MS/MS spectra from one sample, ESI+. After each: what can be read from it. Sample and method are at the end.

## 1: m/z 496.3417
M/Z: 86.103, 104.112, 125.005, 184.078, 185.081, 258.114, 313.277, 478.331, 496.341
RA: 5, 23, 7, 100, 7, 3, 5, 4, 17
annotation: -, -, -, C12H10NO+, -, -, C19H37O3+, -, precursor
-> Ion formula C24H51NO7P+; adduct and structure open. Estimated probability 0.99. It comes off at 6.7 min.

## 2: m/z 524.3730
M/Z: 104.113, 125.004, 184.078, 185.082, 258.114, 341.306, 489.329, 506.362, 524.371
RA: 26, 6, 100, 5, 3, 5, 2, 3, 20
annotation: -, -, C12H10NO+, -, -, C21H41O3+, -, -, precursor
-> Ion formula C26H55NO7P+; adduct and structure open. Likely class: Glycerophospholipids. Estimated probability 1.00. It comes off at 7.4 min.

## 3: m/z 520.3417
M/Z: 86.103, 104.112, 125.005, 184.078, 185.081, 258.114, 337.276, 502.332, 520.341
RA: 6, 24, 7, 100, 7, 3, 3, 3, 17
annotation: -, -, -, C12H10NO+, -, -, -, C26H49NO6P+, precursor
-> C26H50NO7P, seen as [M+H]+: LPC 18:2. It comes off at 6.5 min.

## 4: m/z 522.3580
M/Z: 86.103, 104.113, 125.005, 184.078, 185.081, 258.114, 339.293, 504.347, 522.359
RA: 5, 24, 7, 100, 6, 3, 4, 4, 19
annotation: -, -, -, C12H10NO+, -, -, C21H39O3+, -, precursor
-> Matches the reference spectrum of LPC 18:1: C26H52NO7P, ion [M+H]+. It comes off at 6.8 min.

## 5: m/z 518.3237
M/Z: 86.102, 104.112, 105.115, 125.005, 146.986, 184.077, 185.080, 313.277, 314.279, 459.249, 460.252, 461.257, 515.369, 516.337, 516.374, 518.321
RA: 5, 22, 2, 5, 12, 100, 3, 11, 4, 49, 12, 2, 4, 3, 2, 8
annotation: -, -, -, -, C4H4O4P+, C12H10NO+, -, C19H37O3+, -, C21H41NaO7P+, -, -, -, -, -, precursor
-> Ion formula C24H50NNaO7P+; adduct and structure open. Likely class: Glycerophospholipids. Estimated probability 1.00. It comes off at 6.7 min.

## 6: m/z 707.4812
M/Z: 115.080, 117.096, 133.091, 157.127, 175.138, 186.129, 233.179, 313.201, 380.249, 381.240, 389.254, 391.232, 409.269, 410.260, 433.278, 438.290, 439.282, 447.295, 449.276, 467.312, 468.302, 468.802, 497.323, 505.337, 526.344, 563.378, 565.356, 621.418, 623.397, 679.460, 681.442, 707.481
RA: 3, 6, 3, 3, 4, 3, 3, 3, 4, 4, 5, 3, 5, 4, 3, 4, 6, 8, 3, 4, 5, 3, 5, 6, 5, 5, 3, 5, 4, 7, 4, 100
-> No confident match or formula. It comes off at 10.4 min.

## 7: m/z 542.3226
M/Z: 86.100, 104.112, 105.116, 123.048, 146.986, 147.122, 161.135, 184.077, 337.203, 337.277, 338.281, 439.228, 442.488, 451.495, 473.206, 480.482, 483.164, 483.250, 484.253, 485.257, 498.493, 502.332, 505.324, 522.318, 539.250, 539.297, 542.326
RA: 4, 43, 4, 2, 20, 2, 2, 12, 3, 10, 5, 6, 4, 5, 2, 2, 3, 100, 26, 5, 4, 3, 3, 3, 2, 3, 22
annotation: -, -, -, -, C4H4O4P+, -, -, C12H10NO+, -, C21H37O3+, -, -, -, -, -, -, -, C23H41NaO7P+, -, -, -, -, -, -, -, -, precursor
-> Likely formula C26H50NO7P ([M+Na]+, ion C26H50NNaO7P+). Likely class: Glycerophospholipids. Estimated probability 0.98. It comes off at 6.5 min.

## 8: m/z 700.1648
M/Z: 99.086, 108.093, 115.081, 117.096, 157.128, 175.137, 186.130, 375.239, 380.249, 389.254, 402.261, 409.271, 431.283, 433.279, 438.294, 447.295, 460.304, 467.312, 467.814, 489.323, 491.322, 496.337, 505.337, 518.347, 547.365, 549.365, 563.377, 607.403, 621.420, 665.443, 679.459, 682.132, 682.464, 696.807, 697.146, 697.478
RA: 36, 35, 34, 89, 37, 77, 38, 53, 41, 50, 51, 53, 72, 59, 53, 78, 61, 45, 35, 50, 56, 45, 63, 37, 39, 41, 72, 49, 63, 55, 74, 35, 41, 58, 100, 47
annotation: -, -, -, -, -, -, -, -, -, -, -, -, -, -, -, -, C31H39FNO+, -, -, -, -, -, -, -, -, -, -, -, -, -, -, -, -, -, -, -
-> Ion C34H39BrF3KNO4+; neutral C34H39BrF3NO4, RDBE 14; structure open. It comes off at 11.0 min.

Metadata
Source: Mus musculus
MS platform: impact
Preparation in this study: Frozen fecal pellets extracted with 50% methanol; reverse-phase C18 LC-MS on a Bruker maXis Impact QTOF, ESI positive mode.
Sample metadata: method: LC-MS C18 positive ESI, maXis Impact; extract: 50% methanol; time: day 21 post-infection; infection phase: post; material: feces; treatment: Trypanosoma cruzi infection (CL+Luc); health: Chagas disease (infected); latitude and longitude as deposited: 32.84 N, 117.26 W
